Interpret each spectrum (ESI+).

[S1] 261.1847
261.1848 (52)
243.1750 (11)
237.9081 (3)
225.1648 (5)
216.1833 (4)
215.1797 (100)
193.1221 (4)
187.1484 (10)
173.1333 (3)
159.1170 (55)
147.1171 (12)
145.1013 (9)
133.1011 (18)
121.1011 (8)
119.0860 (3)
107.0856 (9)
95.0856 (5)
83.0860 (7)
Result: Ion C17H25O2+, likely [M+H]+ of C17H24O2; structure open. Observed at 3.8 min.
Peaks: 83.0860 = C6H11+ | 95.0856 = C7H11+ | 107.0856 = C8H11+ | 121.1011 = C9H13+ | 133.1011 = C10H13+ | 145.1013 = C11H13+ | 147.1171 = C11H15+ | 159.1170 = C12H15+ | 187.1484 = C14H19+ (loss of C3H6O2) | 215.1797 = C16H23+ (loss of CH2O2) | 225.1648 = C17H21+ (loss of 2 H2O) | 243.1750 = C17H23O+ (loss of H2O) | 261.1848 = C17H25O2+ (precursor)

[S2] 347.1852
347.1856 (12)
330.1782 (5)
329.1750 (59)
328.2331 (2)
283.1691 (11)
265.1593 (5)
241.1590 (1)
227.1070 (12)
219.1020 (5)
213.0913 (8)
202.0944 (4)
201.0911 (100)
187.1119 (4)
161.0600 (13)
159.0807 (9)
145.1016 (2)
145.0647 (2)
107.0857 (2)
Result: Ion formula C20H27O5+; adduct and structure open. Class: Prenol lipids. Observed at 4.0 min.
Peaks: 159.0807 = C11H11O+ | 161.0600 = C10H9O2+ | 187.1119 = C13H15O+ | 201.0911 = C13H13O2+ | 213.0913 = C14H13O2+ | 219.1020 = C13H15O3+ | 227.1070 = C15H15O2+ | 265.1593 = C19H21O+ (loss of CH6O4) | 283.1691 = C19H23O2+ (loss of CH2O2 + H2O) | 329.1750 = C20H25O4+ (loss of H2O) | 347.1856 = C20H27O5+ (precursor)

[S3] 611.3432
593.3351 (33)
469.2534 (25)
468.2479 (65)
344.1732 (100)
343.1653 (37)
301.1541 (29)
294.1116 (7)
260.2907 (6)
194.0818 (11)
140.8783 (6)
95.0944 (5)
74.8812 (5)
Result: Ion C33H47N4O7+, likely [M+H]+ of C33H46N4O7; structure open. Class: Tetrapyrroles and derivatives. Observed at 3.7 min.
Peaks: 194.0818 = C10H12NO3+ | 301.1541 = C17H21N2O3+ | 343.1653 = C19H23N2O4+ | 344.1732 = C19H24N2O4+• | 468.2479 = C26H34N3O5+ | 593.3351 = C33H45N4O6+ (loss of H2O)

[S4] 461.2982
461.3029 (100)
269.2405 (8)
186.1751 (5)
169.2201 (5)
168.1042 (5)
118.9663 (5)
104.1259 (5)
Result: No confident match or formula. Observed at 3.5 min.

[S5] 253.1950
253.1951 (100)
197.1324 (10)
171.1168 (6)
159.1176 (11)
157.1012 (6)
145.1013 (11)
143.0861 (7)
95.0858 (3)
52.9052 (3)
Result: Ion formula C19H25+; adduct and structure open. Possibly formed in the source. Observed at 4.0 min.
Peaks: 95.0858 = C7H11+ | 143.0861 = C11H11+ | 145.1013 = C11H13+ | 157.1012 = C12H13+ (loss of C7H12) | 159.1176 = C12H15+ (loss of C7H10) | 171.1168 = C13H15+ (loss of C6H10) | 197.1324 = C15H17+ (loss of C4H8) | 253.1951 = C19H25+ (precursor)

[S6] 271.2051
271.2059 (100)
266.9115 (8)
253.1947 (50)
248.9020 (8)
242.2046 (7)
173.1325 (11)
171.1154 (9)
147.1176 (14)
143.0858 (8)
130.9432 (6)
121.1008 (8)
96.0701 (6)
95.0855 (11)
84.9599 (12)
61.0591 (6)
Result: Ion formula C19H27O+; adduct and structure open. Observed at 3.7 min.
Peaks: 95.0855 = C7H11+ | 121.1008 = C9H13+ | 143.0858 = C11H11+ | 147.1176 = C11H15+ | 173.1325 = C13H17+ (loss of C6H10O) | 253.1947 = C19H25+ (loss of H2O) | 271.2059 = C19H27O+ (precursor)
Chance of each structure: CC1=CC2=CCC3C(CCC4(C)C(=O)CCC34)C2CC1 as [M+H]+ 13% | Dehydroepiandrosterone, CC12CCC3C(CC=C4CC(O)CCC43C)C1CCC2=O as [M+H-H2O]+ 8% | Androsta-3,5-dien-17-one, CC12CCC3C(CC=C4C=CCCC43C)C1CCC2=O as [M+H]+ 5% | something else 74%

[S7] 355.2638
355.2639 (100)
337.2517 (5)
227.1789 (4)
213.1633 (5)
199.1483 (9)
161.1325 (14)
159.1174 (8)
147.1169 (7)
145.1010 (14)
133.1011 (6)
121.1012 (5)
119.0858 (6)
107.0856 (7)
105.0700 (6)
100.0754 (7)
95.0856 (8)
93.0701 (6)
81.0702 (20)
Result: Ion formula C24H35O2+; adduct and structure open. Class: Steroids and steroid derivatives. Observed at 3.8 min.
Peaks: 81.0702 = C6H9+ | 93.0701 = C7H9+ | 95.0856 = C7H11+ | 105.0700 = C8H9+ | 107.0856 = C8H11+ | 119.0858 = C9H11+ | 121.1012 = C9H13+ | 133.1011 = C10H13+ | 145.1010 = C11H13+ | 147.1169 = C11H15+ | 159.1174 = C12H15+ | 161.1325 = C12H17+ | 199.1483 = C15H19+ | 213.1633 = C16H21+ | 227.1789 = C17H23+ | 337.2517 = C24H33O+ (loss of H2O) | 355.2639 = C24H35O2+ (precursor)
Chance of each structure for C24H38O4 [M+H-2H2O]+: Apocholic acid, CC(CCC(=O)O)C1CCC2=C3CCC4CC(O)CCC4(C)C3CC(O)C21C 7% | 3a,7k-chenodeoxy-cholic-acid, CC(CCC(=O)O)C1CCC2C3C(=O)CC4CC(O)CCC4(C)C3CCC12C 4% | something else 89%

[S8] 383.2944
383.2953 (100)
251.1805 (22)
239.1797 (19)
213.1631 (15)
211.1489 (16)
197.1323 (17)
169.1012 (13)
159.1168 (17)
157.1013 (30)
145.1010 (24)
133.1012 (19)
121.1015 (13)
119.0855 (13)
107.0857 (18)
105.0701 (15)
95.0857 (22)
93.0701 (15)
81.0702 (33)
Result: Ion formula C26H39O2+; adduct and structure open. Class: Steroids and steroid derivatives. Observed at 3.9 min.
Peaks: 81.0702 = C6H9+ | 93.0701 = C7H9+ | 95.0857 = C7H11+ | 105.0701 = C8H9+ | 107.0857 = C8H11+ | 119.0855 = C9H11+ | 121.1015 = C9H13+ | 133.1012 = C10H13+ | 145.1010 = C11H13+ | 157.1013 = C12H13+ | 159.1168 = C12H15+ | 169.1012 = C13H13+ | 197.1323 = C15H17+ | 211.1489 = C16H19+ | 213.1631 = C16H21+ | 239.1797 = C18H23+ | 251.1805 = C19H23+ | 383.2953 = C26H39O2+ (precursor)

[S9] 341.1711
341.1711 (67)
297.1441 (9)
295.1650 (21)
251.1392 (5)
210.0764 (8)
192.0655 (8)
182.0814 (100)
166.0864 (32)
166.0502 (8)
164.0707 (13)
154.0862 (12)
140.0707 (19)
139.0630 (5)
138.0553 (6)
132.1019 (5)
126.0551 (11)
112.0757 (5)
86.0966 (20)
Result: Ion formula C16H25N2O6+; adduct and structure open. Class: Carboxylic acids and derivatives. Observed at 3.5 min.
Peaks: 86.0966 = C5H12N+ | 112.0757 = C6H10NO+ | 126.0551 = C6H8NO2+ | 132.1019 = C6H14NO2+ | 138.0553 = C7H8NO2+ | 140.0707 = C7H10NO2+ | 154.0862 = C8H12NO2+ | 164.0707 = C9H10NO2+ | 166.0502 = C8H8NO3+ | 166.0864 = C9H12NO2+ | 182.0814 = C9H12NO3+ | 192.0655 = C10H10NO3+ | 210.0764 = C10H12NO4+ | 251.1392 = C13H19N2O3+ (loss of C3H6O3) | 295.1650 = C15H23N2O4+ (loss of CH2O2) | 297.1441 = C14H21N2O5+ (loss of C2H4O) | 341.1711 = C16H25N2O6+ (precursor)

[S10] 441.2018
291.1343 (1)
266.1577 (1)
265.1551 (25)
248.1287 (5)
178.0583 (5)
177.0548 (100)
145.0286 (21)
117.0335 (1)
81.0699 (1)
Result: [M+H]+, C24H28N2O6, COc1cc(C=CC(=O)NCCCCNC(=O)C=Cc2ccc(O)c(OC)c2)ccc1O, Diferuloyl putrescine [level 2]. (Benzenoids / Phenols). Observed at 3.8 min.
Peaks: 117.0335 = C8H5O+ | 145.0286 = C9H5O2+ | 177.0548 = C10H9O3+ feruloyl acylium | 248.1287 = C14H18NO3+ (piece *CCCCNC(=O)C=Cc1ccc(O)c(OC)c1) | 265.1551 = C14H21N2O3+ (piece *NCCCCNC(=O)C=Cc1ccc(O)c(OC)c1) | 291.1343 = C15H19N2O4+ (piece *C(=O)NCCCCNC(=O)C=Cc1ccc(O)c(OC)c1)

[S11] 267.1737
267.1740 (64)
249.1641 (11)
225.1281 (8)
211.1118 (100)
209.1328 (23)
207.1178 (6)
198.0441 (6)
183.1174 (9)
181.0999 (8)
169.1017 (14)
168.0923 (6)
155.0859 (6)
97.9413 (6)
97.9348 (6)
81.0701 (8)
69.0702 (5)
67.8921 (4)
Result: Ion formula C19H23O+; adduct and structure open. Observed at 4.0 min.
Peaks: 69.0702 = C5H9+ | 81.0701 = C6H9+ | 155.0859 = C12H11+ | 169.1017 = C13H13+ (loss of C6H10O) | 183.1174 = C14H15+ (loss of C5H8O) | 207.1178 = C16H15+ (loss of C3H8O) | 209.1328 = C16H17+ (loss of C3H6O) | 211.1118 = C15H15O+ (loss of C4H8) | 225.1281 = C16H17O+ (loss of C3H6) | 249.1641 = C19H21+ (loss of H2O) | 267.1740 = C19H23O+ (precursor)

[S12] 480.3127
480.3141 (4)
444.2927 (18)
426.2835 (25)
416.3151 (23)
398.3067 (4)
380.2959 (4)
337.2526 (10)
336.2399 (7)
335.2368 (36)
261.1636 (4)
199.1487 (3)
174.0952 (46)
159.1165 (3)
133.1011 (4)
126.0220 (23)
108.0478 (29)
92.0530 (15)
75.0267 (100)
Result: Ion formula C27H46NO4S+; adduct and structure open. Class: Steroids and steroid derivatives. Observed at 3.9 min.
Peaks: 75.0267 = C3H7S+ | 92.0530 = C3H10NS+ | 108.0478 = C3H10NOS+ | 126.0220 = C2H8NO3S+ | 133.1011 = C10H13+ | 174.0952 = C8H16NOS+ | 335.2368 = C24H31O+ | 337.2526 = C24H33O+ | 416.3151 = C26H42NO3+ (loss of CH4OS) | 426.2835 = C27H40NOS+ (loss of 3 H2O) | 444.2927 = C27H42NO2S+ (loss of 2 H2O) | 480.3141 = C27H46NO4S+ (precursor)
Chance of each structure for C27H45NO4S [M+H]+: CSCCNC(=O)CCC(C)C1CCC2C3C(=O)CC4CC(O)CCC4(C)C3CC(O)C12C 33% | CSCCNC(=O)CCC(C)C1CCC2C3C(=O)C(O)C4CC(O)CCC4(C)C3CCC12C (in silico) 11% | something else 56%

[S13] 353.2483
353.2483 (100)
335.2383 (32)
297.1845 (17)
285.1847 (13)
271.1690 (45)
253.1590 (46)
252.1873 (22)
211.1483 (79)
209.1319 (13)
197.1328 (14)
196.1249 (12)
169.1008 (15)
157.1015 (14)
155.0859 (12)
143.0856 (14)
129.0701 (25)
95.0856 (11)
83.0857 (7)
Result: Ion formula C24H33O2+; adduct and structure open. Class: Steroids and steroid derivatives. Observed at 3.6 min.
Peaks: 83.0857 = C6H11+ | 95.0856 = C7H11+ | 129.0701 = C10H9+ | 143.0856 = C11H11+ | 155.0859 = C12H11+ | 157.1015 = C12H13+ | 169.1008 = C13H13+ | 196.1249 = C15H16+• | 197.1328 = C15H17+ | 209.1319 = C16H17+ | 211.1483 = C16H19+ | 252.1873 = C19H24+• | 253.1590 = C18H21O+ | 271.1690 = C18H23O2+ (loss of C6H10) | 285.1847 = C19H25O2+ (loss of C5H8) | 297.1845 = C20H25O2+ (loss of C4H8) | 335.2383 = C24H31O+ (loss of H2O) | 353.2483 = C24H33O2+ (precursor)

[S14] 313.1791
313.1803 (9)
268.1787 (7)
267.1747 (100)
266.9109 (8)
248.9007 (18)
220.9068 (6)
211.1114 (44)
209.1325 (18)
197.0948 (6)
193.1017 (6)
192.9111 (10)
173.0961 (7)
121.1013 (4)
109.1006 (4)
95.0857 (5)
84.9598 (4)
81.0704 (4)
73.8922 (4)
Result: Ion formula C20H25O3+; adduct and structure open. Observed at 4.0 min.
Peaks: 95.0857 = C7H11+ | 109.1006 = C8H13+ | 173.0961 = C12H13O+ | 193.1017 = C15H13+ | 209.1325 = C16H17+ | 211.1114 = C15H15O+ | 267.1747 = C19H23O+ (loss of CH2O2) | 313.1803 = C20H25O3+ (precursor)

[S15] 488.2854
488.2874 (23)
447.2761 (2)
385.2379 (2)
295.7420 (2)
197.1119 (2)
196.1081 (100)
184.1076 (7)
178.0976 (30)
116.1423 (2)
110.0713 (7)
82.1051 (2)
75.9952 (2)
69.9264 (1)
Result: Unknown. Observed at 3.7 min.

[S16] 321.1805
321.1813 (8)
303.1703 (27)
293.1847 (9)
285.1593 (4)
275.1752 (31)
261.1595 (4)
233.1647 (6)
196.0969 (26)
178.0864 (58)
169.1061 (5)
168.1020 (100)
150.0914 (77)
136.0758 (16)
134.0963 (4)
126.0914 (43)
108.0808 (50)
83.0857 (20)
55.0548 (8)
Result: Ion C17H25N2O4+, likely [M+H]+ of C17H24N2O4; structure open. Observed at 3.7 min.
Peaks: 55.0548 = C4H7+ | 83.0857 = C6H11+ | 108.0808 = C7H10N+ | 126.0914 = C7H12NO+ | 134.0963 = C9H12N+ | 136.0758 = C8H10NO+ | 150.0914 = C9H12NO+ | 168.1020 = C9H14NO2+ | 178.0864 = C10H12NO2+ | 196.0969 = C10H14NO3+ | 233.1647 = C14H21N2O+ (loss of C3H4O3) | 261.1595 = C15H21N2O2+ (loss of C2H4O2) | 275.1752 = C16H23N2O2+ (loss of CH2O2) | 303.1703 = C17H23N2O3+ (loss of H2O) | 321.1813 = C17H25N2O4+ (precursor)

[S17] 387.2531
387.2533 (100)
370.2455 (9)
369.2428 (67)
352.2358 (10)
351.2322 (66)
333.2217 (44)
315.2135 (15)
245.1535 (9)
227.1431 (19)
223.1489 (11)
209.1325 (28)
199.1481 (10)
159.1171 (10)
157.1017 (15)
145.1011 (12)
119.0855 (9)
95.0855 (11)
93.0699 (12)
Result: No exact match. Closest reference: 3alpha,6beta,7beta,12alpha-Tetrahydroxy-5beta-cholan-24-oic Acid, CC(CCC(=O)O)C1CCC2C3C(O)C(O)C4CC(O)CCC4(C)C3CC(O)C12C ([M+H-2H2O]+ 389.2686), shifted by -2.0157 (-H2). That gives C24H35O4+. The link is tentative. Observed at 4.0 min.
Peaks: 93.0699 = C7H9+ | 95.0855 = C7H11+ | 119.0855 = C9H11+ | 145.1011 = C11H13+ | 157.1017 = C12H13+ | 159.1171 = C12H15+ | 199.1481 = C15H19+ | 209.1325 = C16H17+ | 223.1489 = C17H19+ | 227.1431 = C16H19O+ | 245.1535 = C16H21O2+ | 333.2217 = C24H29O+ (loss of 3 H2O) | 351.2322 = C24H31O2+ (loss of 2 H2O) | 369.2428 = C24H33O3+ (loss of H2O) | 387.2533 = C24H35O4+ (precursor)

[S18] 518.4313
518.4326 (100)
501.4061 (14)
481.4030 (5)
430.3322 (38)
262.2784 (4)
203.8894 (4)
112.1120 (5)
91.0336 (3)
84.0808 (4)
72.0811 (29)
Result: Ion formula C31H56N3O3+; adduct and structure open. Class: Steroids and steroid derivatives. Observed at 3.7 min.
Peaks: 72.0811 = C4H10N+ | 84.0808 = C5H10N+ | 112.1120 = C7H14N+ | 430.3322 = C27H44NO3+ (loss of C4H12N2) | 481.4030 = C31H51N3O+• | 501.4061 = C31H53N2O3+ (loss of NH3) | 518.4326 = C31H56N3O3+ (precursor)

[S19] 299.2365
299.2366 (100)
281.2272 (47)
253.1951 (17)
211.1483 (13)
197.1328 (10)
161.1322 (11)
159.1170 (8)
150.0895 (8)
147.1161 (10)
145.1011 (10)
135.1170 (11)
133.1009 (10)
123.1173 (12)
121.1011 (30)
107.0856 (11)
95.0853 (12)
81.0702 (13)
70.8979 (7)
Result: Ion formula C21H31O+; adduct and structure open. Class: Steroids and steroid derivatives. Observed at 4.0 min.
Peaks: 81.0702 = C6H9+ | 95.0853 = C7H11+ | 107.0856 = C8H11+ | 121.1011 = C9H13+ | 123.1173 = C9H15+ | 133.1009 = C10H13+ | 135.1170 = C10H15+ | 145.1011 = C11H13+ | 147.1161 = C11H15+ | 159.1170 = C12H15+ | 161.1322 = C12H17+ | 197.1328 = C15H17+ | 211.1483 = C16H19+ (loss of C5H12O) | 253.1951 = C19H25+ (loss of C2H6O) | 281.2272 = C21H29+ (loss of H2O) | 299.2366 = C21H31O+ (precursor)
Chance of each structure for C21H32O2 [M+H-H2O]+: 5beta-pregnan-3,20-dione, CC(=O)C1CCC2C3CCC4CC(=O)CCC4(C)C3CCC12C 39% | CCC1CCC2C3=CC=C4CC(O)CC(O)C4(C)C3CCC12C 6% | C=CC1(O)CCC2(C)C(CCC3C4CCC(=O)C4(C)CCC32)C1 6% | something else 49%

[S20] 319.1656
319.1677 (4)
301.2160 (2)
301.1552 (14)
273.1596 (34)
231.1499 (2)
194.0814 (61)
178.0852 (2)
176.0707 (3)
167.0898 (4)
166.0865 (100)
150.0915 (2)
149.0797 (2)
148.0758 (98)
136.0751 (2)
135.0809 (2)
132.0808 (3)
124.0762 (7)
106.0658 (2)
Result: Ion C17H23N2O4+, likely [M+H]+ of C17H22N2O4; structure open. Observed at 3.6 min.
Peaks: 124.0762 = C7H10NO+ | 148.0758 = C9H10NO+ | 166.0865 = C9H12NO2+ | 194.0814 = C10H12NO3+ | 273.1596 = C16H21N2O2+ (loss of CH2O2) | 301.1552 = C17H21N2O3+ (loss of H2O) | 319.1677 = C17H23N2O4+ (precursor)

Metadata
Source: Rattus norvegicus
Acquired on: Q Exactive
Preparation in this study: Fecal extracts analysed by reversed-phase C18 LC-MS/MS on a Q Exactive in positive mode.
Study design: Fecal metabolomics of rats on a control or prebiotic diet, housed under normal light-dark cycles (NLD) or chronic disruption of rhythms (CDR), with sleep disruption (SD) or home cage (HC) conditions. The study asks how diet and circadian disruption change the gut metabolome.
Sample metadata: treatment: prebiotic diet; material: feces
Study: ONR Primary - Rat - fecal
